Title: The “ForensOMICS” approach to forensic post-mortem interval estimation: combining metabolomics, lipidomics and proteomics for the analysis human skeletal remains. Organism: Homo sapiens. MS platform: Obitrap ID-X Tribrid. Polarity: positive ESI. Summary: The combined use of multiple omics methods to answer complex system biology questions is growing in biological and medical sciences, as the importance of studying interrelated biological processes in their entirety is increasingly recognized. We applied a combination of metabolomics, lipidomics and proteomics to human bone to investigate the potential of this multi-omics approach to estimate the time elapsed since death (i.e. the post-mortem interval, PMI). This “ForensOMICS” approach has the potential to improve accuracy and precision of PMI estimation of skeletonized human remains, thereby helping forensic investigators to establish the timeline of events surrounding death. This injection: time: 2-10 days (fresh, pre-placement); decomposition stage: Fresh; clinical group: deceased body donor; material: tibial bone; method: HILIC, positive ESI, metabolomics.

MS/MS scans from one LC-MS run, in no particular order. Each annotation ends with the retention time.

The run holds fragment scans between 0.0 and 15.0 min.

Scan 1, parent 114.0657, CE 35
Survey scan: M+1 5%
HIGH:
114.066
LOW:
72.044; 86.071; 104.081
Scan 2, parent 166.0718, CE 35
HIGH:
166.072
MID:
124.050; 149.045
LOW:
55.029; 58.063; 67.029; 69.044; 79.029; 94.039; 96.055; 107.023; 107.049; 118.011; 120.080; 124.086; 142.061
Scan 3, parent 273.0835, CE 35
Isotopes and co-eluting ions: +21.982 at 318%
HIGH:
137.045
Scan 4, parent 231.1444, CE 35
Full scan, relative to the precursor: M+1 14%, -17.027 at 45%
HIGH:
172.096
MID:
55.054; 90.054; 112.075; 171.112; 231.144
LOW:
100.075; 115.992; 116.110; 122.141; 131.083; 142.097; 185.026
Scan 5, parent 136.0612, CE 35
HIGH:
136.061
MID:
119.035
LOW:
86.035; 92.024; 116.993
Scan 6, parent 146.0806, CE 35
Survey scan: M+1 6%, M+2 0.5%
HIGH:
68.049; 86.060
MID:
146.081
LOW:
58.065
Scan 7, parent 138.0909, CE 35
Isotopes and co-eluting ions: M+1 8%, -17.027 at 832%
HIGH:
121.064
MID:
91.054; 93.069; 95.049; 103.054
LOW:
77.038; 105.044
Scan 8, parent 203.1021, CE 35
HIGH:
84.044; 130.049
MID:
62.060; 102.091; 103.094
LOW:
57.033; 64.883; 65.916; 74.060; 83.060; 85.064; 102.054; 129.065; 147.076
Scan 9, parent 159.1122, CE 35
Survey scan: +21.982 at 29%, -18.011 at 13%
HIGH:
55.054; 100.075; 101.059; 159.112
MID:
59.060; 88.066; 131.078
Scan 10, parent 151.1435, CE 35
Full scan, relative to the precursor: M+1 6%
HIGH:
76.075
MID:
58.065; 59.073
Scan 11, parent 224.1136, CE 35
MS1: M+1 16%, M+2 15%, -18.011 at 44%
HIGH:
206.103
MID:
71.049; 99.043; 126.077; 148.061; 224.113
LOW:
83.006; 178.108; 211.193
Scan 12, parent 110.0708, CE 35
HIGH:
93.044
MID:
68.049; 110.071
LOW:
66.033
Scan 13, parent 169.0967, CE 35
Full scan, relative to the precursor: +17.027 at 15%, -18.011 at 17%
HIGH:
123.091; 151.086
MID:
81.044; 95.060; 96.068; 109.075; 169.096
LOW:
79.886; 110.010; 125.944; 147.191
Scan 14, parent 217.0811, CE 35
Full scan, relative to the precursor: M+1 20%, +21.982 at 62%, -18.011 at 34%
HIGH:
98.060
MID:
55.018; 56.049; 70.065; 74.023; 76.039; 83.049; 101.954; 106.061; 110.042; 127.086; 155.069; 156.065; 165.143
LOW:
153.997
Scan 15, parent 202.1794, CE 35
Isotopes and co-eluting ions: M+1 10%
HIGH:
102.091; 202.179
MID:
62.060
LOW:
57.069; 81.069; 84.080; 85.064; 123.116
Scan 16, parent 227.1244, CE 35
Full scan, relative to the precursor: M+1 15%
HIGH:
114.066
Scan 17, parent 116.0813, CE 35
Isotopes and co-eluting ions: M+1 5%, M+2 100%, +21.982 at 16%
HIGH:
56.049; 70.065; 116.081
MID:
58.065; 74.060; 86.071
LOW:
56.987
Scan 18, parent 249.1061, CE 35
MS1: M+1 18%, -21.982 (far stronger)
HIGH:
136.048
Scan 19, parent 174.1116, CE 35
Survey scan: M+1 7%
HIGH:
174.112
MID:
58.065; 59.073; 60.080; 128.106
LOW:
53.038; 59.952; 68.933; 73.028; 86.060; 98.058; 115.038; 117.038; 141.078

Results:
1 (114.0657): The ion is C4H8N3O+. May be an in-source fragment. Retention time: 5.2 min.
2 (166.0718): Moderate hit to 7-MeG, Cn1cnc2[nH]c(=N)nc(O)c21; C6H7N5O as [M+H]+. The formula is firmer than the structure. Compound class: Imidazopyrimidines. Retention time: 5.9 min.
3 (273.0835): The ion is C10H9N8O2+. Class: Imidazopyrimidines. Retention time: 5.1 min.
4 (231.1444): Ion C9H19N4O3+, likely [M+H]+ of C9H18N4O3; structure open. Class: Carboxylic acids and derivatives. Retention time: 5.8 min.
Candidates for C9H18N4O3 [M+H]+, with the chance of each: COC(=O)CNC(=O)CCCCN=C(N)N (in silico): 0.09; NC(N)=NCCCCC(=O)NCCC(=O)O (in silico): 0.08; not listed: 0.83
5 (136.0612): The ion is C5H6N5+. Class: Imidazopyrimidines. Retention time: 5.5 min.
6 (146.0806): Ion C6H12NO3+, likely [M+H]+ of C6H11NO3; structure open. Retention time: 5.8 min.
Candidates for C6H11NO3 [M+H]+, with the chance of each: COC(=O)C1CC(O)CN1: 0.43; not listed: 0.57
7 (138.0909): Assigned ions: 121.064 C8H9O+, 103.054 C8H7+, 95.049 C6H7O+. The ion is C8H12NO+. Class: Benzene and substituted derivatives. Retention time: 5.4 min.
8 (203.1021): The ion is C8H15N2O4+. Class: Carboxylic acids and derivatives. Retention time: 5.8 min.
9 (159.1122): Ion C7H15N2O2+, likely [M+H]+ of C7H14N2O2; structure open. Retention time: 5.9 min.
Candidates for C7H14N2O2 [M+H]+, with the chance of each: 5-(1-aminoethylideneamino)pentanoic acid, CC(N)=NCCCCC(=O)O: 0.48; not listed: 0.52
10 (151.1435): The ion is C6H19N2O2+. Class: Organonitrogen compounds. Retention time: 5.2 min.
11 (224.1136): Ion C9H14N5O2+, likely [M+H]+ of C9H13N5O2; structure open. Retention time: 5.3 min.
Candidates for C9H13N5O2 [M+H]+, with the chance of each: CC(=O)CCC(=O)Nc1c(N)ncnc1N (in silico): 0.19; not listed: 0.81
12 (110.0708): Ion C5H8N3+, likely [M+H]+ of C5H7N3; structure open. Retention time: 5.5 min.
Candidates for C5H7N3 [M+H]+, with the chance of each: Brunfelsamidine (Pyrrole-3-carboxamidine), NC(N)=C1C=CN=C1: 0.15; 5-imino-4-methylpyrrol-2-amine, CC1=CC(N)=NC1=N: 0.04; pyrrole-1-carboximidamide, N=C(N)n1cccc1: 0.03; not listed: 0.78
13 (169.0967): The ion is C8H13N2O2+. Retention time: 5.8 min.
14 (217.0811): The ion is C8H13N2O5+. Class: Carboxylic acids and derivatives. Retention time: 5.6 min.
15 (202.1794): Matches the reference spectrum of 4-Hydroxy-1-(2-hydroxyethyl)-2,2,6,6-tetramethylpiperidine. Formula C11H23NO2, ion [M+H]+, structure CC1(C)CC(O)CC(C)(C)N1CCO. Retention time: 5.8 min.
16 (227.1244): The ion is C8H15N6O2+. Retention time: 5.1 min.
17 (116.0813): Fragment formulas: 86.071 C3H8N3+, 56.049 C3H6N+. Ion C4H10N3O+, likely [M+H]+ of C4H9N3O; structure open. Retention time: 5.8 min.
18 (249.1061): The ion is C8H14N6NaO2+. This ion alone may not settle the call. Retention time: 5.2 min.
19 (174.1116): The ion is C8H16NO3+. Retention time: 5.6 min.
Candidates, with the chance of each: 5-oxo-2-(trimethylazaniumyl)pentanoate, C[N+](C)(C)C(CCC=O)C(=O)[O-] as [M+H]+: 0.08; C[N+](C)(C)CC(=O)CCC(=O)O as [M]+ (in silico): 0.03; not listed: 0.89
